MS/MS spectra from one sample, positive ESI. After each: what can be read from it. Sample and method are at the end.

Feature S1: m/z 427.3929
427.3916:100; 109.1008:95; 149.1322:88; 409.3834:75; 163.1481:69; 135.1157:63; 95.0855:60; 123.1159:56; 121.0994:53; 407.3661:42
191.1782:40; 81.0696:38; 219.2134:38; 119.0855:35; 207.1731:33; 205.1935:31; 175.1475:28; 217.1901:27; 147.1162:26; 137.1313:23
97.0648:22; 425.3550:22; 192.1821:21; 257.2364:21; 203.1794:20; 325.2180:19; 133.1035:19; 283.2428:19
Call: Likely formula C30H50O ([M+H]+, ion C30H51O+). Observed at 629 s.
Structure candidates for C30H50O [M+H]+, most likely first: Friedelin, CC1C(=O)CCC2C1(C)CCC1C2(C)CCC2(C)C3CC(C)(C)CCC3(C)CCC12C (0.26); beta-amyrin, CC1(C)CCC2(C)CCC3(C)C(=CCC4C5(C)CCC(O)C(C)(C)C5CCC43C)C2C1 (0.12); Simiarenol, CC(C)C1CCC2C1(C)CCC1(C)C3CC=C4C(CCC(O)C4(C)C)C3(C)CCC21C (0.10); glutinol, CC1(C)CCC2(C)CCC3(C)C4CC=C5C(CCC(O)C5(C)C)C4(C)CCC3(C)C2C1 (0.05); not listed (0.47)
Assigned peaks: 81.0696 = C6H9+; 95.0855 = C7H11+; 97.0648 = C6H9O+; 109.1008 = C8H13+; 119.0855 = C9H11+; 123.1159 = C9H15+; 135.1157 = C10H15+; 137.1313 = C10H17+; 147.1162 = C11H15+; 149.1322 = C11H17+; 163.1481 = C12H19+; 175.1475 = C13H19+; 191.1782 = C14H23+; 203.1794 = C15H23+; 205.1935 = C15H25+; 207.1731 = C14H23O+; 427.3916 = precursor

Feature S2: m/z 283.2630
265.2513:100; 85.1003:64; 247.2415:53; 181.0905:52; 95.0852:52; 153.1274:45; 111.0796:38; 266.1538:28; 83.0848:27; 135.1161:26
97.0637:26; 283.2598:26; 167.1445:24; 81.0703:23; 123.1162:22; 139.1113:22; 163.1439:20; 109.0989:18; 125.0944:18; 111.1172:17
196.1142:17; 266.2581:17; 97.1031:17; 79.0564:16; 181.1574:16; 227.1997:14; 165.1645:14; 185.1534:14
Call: The ion is C18H35O2+. Observed at 609 s.
Assigned peaks: 81.0703 = C6H9+; 83.0848 = C6H11+; 85.1003 = C6H13+ (C12H22O2 lost); 95.0852 = C7H11+ (C11H24O2 lost); 97.0637 = C6H9O+ (C12H26O lost); 111.0796 = C7H11O+ (C11H24O lost); 111.1172 = C8H15+ (C10H20O2 lost); 123.1162 = C9H15+ (C9H20O2 lost); 135.1161 = C10H15+ (C8H20O2 lost); 139.1113 = C9H15O+ (C9H20O lost); 153.1274 = C10H17O+ (C8H18O lost); 181.1574 = C12H21O+ (C6H14O lost); 185.1534 = C11H21O2+ (C7H14 lost); 227.1997 = C14H27O2+ (C4H8 lost); 247.2415 = C18H31+ (2 H2O lost); 265.2513 = C18H33O+ (H2O lost); 283.2598 = precursor

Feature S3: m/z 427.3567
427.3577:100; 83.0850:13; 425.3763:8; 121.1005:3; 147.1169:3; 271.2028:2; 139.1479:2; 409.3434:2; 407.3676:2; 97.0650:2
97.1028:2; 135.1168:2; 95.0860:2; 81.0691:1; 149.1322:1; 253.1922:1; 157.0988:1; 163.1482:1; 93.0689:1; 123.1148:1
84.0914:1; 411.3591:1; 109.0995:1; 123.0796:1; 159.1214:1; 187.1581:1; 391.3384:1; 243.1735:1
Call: The ion is C29H47O2+. Observed at 674 s.
Assigned peaks: 81.0691 = C6H9+; 83.0850 = C6H11+; 93.0689 = C7H9+; 95.0860 = C7H11+; 97.0650 = C6H9O+; 121.1005 = C9H13+; 123.0796 = C8H11O+; 135.1168 = C10H15+; 139.1479 = C10H19+; 147.1169 = C11H15+; 149.1322 = C11H17+; 163.1482 = C12H19+; 243.1735 = C17H23O+ (C12H24O lost); 409.3434 = C29H45O+ (H2O lost); 427.3577 = precursor

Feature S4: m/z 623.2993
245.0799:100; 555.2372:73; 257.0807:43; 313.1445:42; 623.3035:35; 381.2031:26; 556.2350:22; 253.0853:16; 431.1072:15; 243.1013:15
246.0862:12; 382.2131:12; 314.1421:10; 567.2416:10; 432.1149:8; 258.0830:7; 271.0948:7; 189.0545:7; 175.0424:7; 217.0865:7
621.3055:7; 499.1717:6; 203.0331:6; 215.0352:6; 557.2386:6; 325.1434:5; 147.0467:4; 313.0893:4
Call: Likely formula C39H42O7 ([M+H]+, ion C39H43O7+). Observed at 651 s.
Assigned peaks: 189.0545 = C11H9O3+; 203.0331 = C11H7O4+; 243.1013 = C15H15O3+; 245.0799 = C14H13O4+; 253.0853 = C16H13O3+; 257.0807 = C15H13O4+; 271.0948 = C16H15O4+; 325.1434 = C20H21O4+; 381.2031 = C24H29O4+; 382.2131 = C24H30O4+•; 499.1717 = C30H27O7+ (C9H16 lost); 555.2372 = C34H35O7+ (C5H8 lost); 623.3035 = precursor

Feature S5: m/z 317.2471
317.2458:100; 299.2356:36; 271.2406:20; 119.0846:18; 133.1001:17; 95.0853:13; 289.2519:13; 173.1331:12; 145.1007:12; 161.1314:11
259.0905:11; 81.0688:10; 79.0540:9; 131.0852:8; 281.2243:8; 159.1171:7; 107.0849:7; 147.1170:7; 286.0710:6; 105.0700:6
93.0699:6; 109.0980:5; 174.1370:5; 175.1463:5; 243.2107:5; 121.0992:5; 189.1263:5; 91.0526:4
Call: The ion is C21H33O2+. Observed at 577 s.
Assigned peaks: 79.0540 = C6H7+; 81.0688 = C6H9+; 93.0699 = C7H9+; 95.0853 = C7H11+; 105.0700 = C8H9+; 107.0849 = C8H11+; 119.0846 = C9H11+ (C12H22O2 lost); 131.0852 = C10H11+ (C11H22O2 lost); 133.1001 = C10H13+ (C11H20O2 lost); 145.1007 = C11H13+ (C10H20O2 lost); 147.1170 = C11H15+ (C10H18O2 lost); 159.1171 = C12H15+ (C9H18O2 lost); 161.1314 = C12H17+ (C9H16O2 lost); 189.1263 = C13H17O+ (C8H16O lost); 243.2107 = C18H27+ (C3H6O2 lost); 271.2406 = C20H31+ (CH2O2 lost); 281.2243 = C21H29+ (2 H2O lost); 289.2519 = C20H33O+ (CO lost); 299.2356 = C21H31O+ (H2O lost); 317.2458 = precursor

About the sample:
Source: Citrus sinensis
Mass spectrometer: maXis 4G
Preparation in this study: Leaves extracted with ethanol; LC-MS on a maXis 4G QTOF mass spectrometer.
Material: leaf
Method: maXis 4G LC-MS
Extract: ethanol
Study: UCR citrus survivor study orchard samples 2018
